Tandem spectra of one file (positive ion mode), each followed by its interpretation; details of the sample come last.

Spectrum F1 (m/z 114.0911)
44.0494 [100] [C2H6N+ (C4H6O lost)], 72.0808 [18] [C4H10N+ (C2H2O lost)], 86.0713 [10], 114.0914 [39] [precursor]
Assignment: Composition C6H12NO+; not identified further. (p = 0.99). Elutes at 19.7 min. Energy setting: 50.

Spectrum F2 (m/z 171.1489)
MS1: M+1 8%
46.0651 [93] [C2H8N+], 55.0543 [32] [C4H7+], 57.0631 [20], 59.0411 [27], 72.0443 [100] [C3H6NO+ (C6H13N lost)], 83.0857 [32] [C6H11+ (*C1CCCCC1)], 89.0710 [65] [C3H9N2O+ (C6H10 lost)], 171.1501 [54] [precursor]
Assignment: C9H18N2O, seen as [M+H]+; assigned to 3-Cyclohexyl-1,1-dimethylurea, CN(C)C(=O)NC1CCCCC1. Class: Organic carbonic acids and derivatives. (p = 0.92). Elutes at 19.6 min. Energy setting: 50.
Structure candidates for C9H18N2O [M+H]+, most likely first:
  3-Cyclohexyl-1,1-dimethylurea, CN(C)C(=O)NC1CCCCC1: 0.92
  something else: 0.08

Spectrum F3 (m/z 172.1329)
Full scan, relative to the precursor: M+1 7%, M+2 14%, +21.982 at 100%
67.0543 [100] [C5H7+], 77.0682 [36], 109.1010 [90] [C8H13+ (CH5NO2 lost)], 129.8631 [36]
Assignment: Composition C9H18NO2+; not identified further. (p = 0.99). Elutes at 19.6 min. Energy setting: 50.

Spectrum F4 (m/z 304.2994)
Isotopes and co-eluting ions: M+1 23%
58.0651 [35] [C3H8N+], 91.0541 [100] [C7H7+], 212.2371 [27] [C14H30N+ (C7H8 lost)], 300.1138 [2], 304.2997 [79] [precursor]
Assignment: [M]+ of C21H38N: Benzododecinium, CCCCCCCCCCCC[N+](C)(C)Cc1ccccc1, or an isomer much like it. Class: Benzene and substituted derivatives. (p = 0.97). Elutes at 19.7 min. Energy setting: 50.
Structure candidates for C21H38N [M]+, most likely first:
  Benzododecinium, CCCCCCCCCCCC[N+](C)(C)Cc1ccccc1: 0.97
  something else: 0.03

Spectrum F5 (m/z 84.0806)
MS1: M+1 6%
42.0338 [100] [C2H4N+ (C3H6 lost)], 43.0374 [26], 80.9327 [23]
Assignment: Composition C5H10N+; not identified further. May be an in-source fragment. (p = 1.00). Elutes at 19.7 min. Energy setting: 50.

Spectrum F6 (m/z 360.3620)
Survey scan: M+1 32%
57.9151 [36], 58.0650 [73] [C3H8N+], 91.0545 [100] [C7H7+], 323.6556 [30], 360.3608 [65] [precursor]
Assignment: Composition C25H46N+; not identified further. Class: Benzene and substituted derivatives. (p = 0.95). Elutes at 19.7 min. Energy setting: 50.

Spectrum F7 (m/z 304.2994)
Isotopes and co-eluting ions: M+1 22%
58.0651 [42] [C3H8N+], 91.0541 [100] [C7H7+], 212.2374 [26] [C14H30N+ (C7H8 lost)], 304.2996 [84] [precursor]
Assignment: [M]+ of C21H38N: Benzododecinium, CCCCCCCCCCCC[N+](C)(C)Cc1ccccc1, or an isomer much like it. (p = 0.97). Elutes at 19.7 min. Energy setting: 50.
Structure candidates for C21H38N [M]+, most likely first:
  Benzododecinium, CCCCCCCCCCCC[N+](C)(C)Cc1ccccc1: 0.97
  something else: 0.03

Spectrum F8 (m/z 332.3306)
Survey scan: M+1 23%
58.0650 [38] [C3H8N+], 91.0541 [100] [C7H7+], 240.2683 [25] [C16H34N+ (C7H8 lost)], 332.3308 [82] [precursor]
Assignment: [M]+ of C23H42N: Benzyl-dimethyl-tetradecylammonium, CCCCCCCCCCCCCC[N+](C)(C)Cc1ccccc1, or an isomer much like it. Class: Benzene and substituted derivatives. (p = 0.97). Elutes at 19.6 min. Energy setting: 50.
Structure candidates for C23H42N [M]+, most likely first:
  Benzyl-dimethyl-tetradecylammonium, CCCCCCCCCCCCCC[N+](C)(C)Cc1ccccc1: 0.97
  something else: 0.03

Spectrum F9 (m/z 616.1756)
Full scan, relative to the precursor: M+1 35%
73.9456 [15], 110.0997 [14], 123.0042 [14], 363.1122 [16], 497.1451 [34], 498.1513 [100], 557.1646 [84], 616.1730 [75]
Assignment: Unassigned. Elutes at 19.7 min. Energy setting: 50.

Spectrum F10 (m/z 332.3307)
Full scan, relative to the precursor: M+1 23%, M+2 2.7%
58.0651 [39] [C3H8N+], 91.0542 [100] [C7H7+], 240.2686 [27] [C16H34N+ (C7H8 lost)], 332.3310 [74] [precursor]
Assignment: [M]+ of C23H42N: Benzyl-dimethyl-tetradecylammonium, CCCCCCCCCCCCCC[N+](C)(C)Cc1ccccc1, or an isomer much like it. Class: Benzene and substituted derivatives. (p = 0.97). Elutes at 19.7 min. Energy setting: 50.
Structure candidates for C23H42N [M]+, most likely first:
  Benzyl-dimethyl-tetradecylammonium, CCCCCCCCCCCCCC[N+](C)(C)Cc1ccccc1: 0.97
  something else: 0.03

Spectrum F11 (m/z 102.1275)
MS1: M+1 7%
46.0653 [4] [C2H8N+ (C4H8 lost)], 57.0697 [4] [C4H9+ (C2H7N lost)], 58.0651 [6] [C3H8N+ (C3H8 lost)], 74.0964 [16] [C4H12N+ (C2H4 lost)], 84.1120 [4], 102.1277 [100] [precursor]
Assignment: Composition C6H16N+; not identified further. Class: Organonitrogen compounds. (p = 1.00). Elutes at 19.7 min. Energy setting: 50.

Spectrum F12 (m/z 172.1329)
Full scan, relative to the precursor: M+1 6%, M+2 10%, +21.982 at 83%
52.9686 [47], 67.0542 [100] [C5H7+], 75.9295 [38], 109.1013 [83] [C8H13+ (CH5NO2 lost)]
Assignment: Composition C9H18NO2+; not identified further. (p = 0.99). Elutes at 19.6 min. Energy setting: 50.

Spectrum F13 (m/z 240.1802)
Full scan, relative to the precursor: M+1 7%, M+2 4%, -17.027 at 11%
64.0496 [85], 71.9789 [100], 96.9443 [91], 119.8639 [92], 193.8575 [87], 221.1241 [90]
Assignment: Unknown. Elutes at 19.7 min. Energy setting: 50.

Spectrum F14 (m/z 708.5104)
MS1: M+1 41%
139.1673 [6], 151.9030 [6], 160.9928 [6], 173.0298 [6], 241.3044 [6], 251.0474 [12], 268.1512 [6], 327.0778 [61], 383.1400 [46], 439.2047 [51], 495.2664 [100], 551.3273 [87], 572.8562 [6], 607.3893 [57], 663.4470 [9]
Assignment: Not annotated. Elutes at 19.6 min. Energy setting: 50.

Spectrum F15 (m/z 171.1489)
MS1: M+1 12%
42.0583 [20], 46.0651 [100] [C2H8N+], 55.0543 [29] [C4H7+], 63.9651 [21], 72.0446 [75] [C3H6NO+ (C6H13N lost)], 83.0856 [23] [C6H11+ (*C1CCCCC1)], 89.0710 [47] [C3H9N2O+ (C6H10 lost)], 104.8674 [22], 171.1493 [59] [precursor]
Assignment: C9H18N2O, seen as [M+H]+; assigned to 3-Cyclohexyl-1,1-dimethylurea, CN(C)C(=O)NC1CCCCC1. Class: Organic carbonic acids and derivatives. (p = 0.91). Elutes at 19.7 min. Energy setting: 50.
Structure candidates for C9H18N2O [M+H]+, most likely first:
  3-Cyclohexyl-1,1-dimethylurea, CN(C)C(=O)NC1CCCCC1: 0.91
  something else: 0.09

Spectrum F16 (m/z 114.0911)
44.0494 [100] [C2H6N+ (C4H6O lost)], 72.0809 [17] [C4H10N+ (C2H2O lost)], 114.0917 [30] [precursor]
Assignment: Composition C6H12NO+; not identified further. (p = 0.96). Elutes at 19.8 min. Energy setting: 50.

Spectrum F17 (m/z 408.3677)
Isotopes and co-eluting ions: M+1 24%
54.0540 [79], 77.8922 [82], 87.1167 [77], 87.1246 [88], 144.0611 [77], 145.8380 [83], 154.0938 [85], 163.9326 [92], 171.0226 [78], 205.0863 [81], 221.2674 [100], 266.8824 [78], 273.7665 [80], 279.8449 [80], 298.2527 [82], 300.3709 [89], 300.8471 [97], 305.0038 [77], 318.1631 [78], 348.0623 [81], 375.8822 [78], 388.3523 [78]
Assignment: No annotation. Elutes at 19.6 min. Energy setting: 50.

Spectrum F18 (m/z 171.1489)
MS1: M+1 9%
43.0269 [17], 46.0652 [71] [C2H8N+], 53.0578 [18], 55.0543 [29] [C4H7+], 72.0443 [100] [C3H6NO+ (C6H13N lost)], 83.0857 [40] [C6H11+ (*C1CCCCC1)], 89.0710 [48] [C3H9N2O+ (C6H10 lost)], 139.9331 [18], 171.1505 [36] [precursor]
Assignment: C9H18N2O, seen as [M+H]+; assigned to 3-Cyclohexyl-1,1-dimethylurea, CN(C)C(=O)NC1CCCCC1. Class: Organic carbonic acids and derivatives. (p = 0.91). Elutes at 19.8 min. Energy setting: 50.
Structure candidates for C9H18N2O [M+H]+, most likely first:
  3-Cyclohexyl-1,1-dimethylurea, CN(C)C(=O)NC1CCCCC1: 0.91
  something else: 0.09

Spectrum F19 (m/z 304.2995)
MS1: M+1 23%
58.0651 [37] [C3H8N+], 91.0541 [100] [C7H7+], 212.2372 [26] [C14H30N+ (C7H8 lost)], 304.2996 [70] [precursor]
Assignment: Composition C21H38N+; not identified further. Class: Benzene and substituted derivatives. (p = 1.00). Elutes at 19.6 min. Energy setting: 50.

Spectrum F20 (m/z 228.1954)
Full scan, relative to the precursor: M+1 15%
67.0543 [71] [C5H7+], 82.1128 [44], 95.0855 [100] [C7H11+], 174.1529 [47]
Assignment: Composition C13H26NO2+; not identified further. (p = 0.99). Elutes at 19.6 min. Energy setting: 50.

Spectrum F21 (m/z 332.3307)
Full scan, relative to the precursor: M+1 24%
58.0651 [38] [C3H8N+], 91.0541 [100] [C7H7+], 240.2684 [23] [C16H34N+ (C7H8 lost)], 332.3309 [74] [precursor]
Assignment: [M]+ of C23H42N: Benzyl-dimethyl-tetradecylammonium, CCCCCCCCCCCCCC[N+](C)(C)Cc1ccccc1, or an isomer much like it. Class: Benzene and substituted derivatives. (p = 0.97). Elutes at 19.8 min. Energy setting: 50.
Structure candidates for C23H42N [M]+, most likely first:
  Benzyl-dimethyl-tetradecylammonium, CCCCCCCCCCCCCC[N+](C)(C)Cc1ccccc1: 0.97
  something else: 0.03

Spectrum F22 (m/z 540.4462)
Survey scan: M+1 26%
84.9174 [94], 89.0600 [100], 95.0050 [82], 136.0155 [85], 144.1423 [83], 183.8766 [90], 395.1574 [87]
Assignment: No annotation. Elutes at 19.6 min. Energy setting: 50.

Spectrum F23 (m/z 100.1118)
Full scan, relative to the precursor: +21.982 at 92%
55.0542 [47] [C4H7+ (C2H7N lost)], 57.9399 [17], 83.0853 [34] [C6H11+ (NH3 lost)], 100.1121 [100] [precursor]
Assignment: Composition C6H14N+; not identified further. (p = 1.00). Elutes at 19.7 min. Energy setting: 50.

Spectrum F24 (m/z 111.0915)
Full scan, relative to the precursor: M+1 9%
47.0590 [2], 70.0651 [20] [C4H8N+ (C2H3N lost)], 84.9113 [2], 111.0916 [100] [precursor]
Assignment: Composition C6H11N2+; not identified further. (p = 0.99). Elutes at 19.7 min. Energy setting: 50.

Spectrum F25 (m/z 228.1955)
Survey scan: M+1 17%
83.0855 [50] [C6H11+], 95.0857 [100] [C7H11+], 109.1012 [68] [C8H13+]
Assignment: Composition C13H26NO2+; not identified further. (p = 0.99). Elutes at 19.7 min. Energy setting: 50.

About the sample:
Organism: Homo sapiens (uninfected)
Instrument: Thermo Orbitrap Exploris 240
Treatment: vehicle (DMSO)
Material: red blood cells
Time: 8 h
Health: uninfected
This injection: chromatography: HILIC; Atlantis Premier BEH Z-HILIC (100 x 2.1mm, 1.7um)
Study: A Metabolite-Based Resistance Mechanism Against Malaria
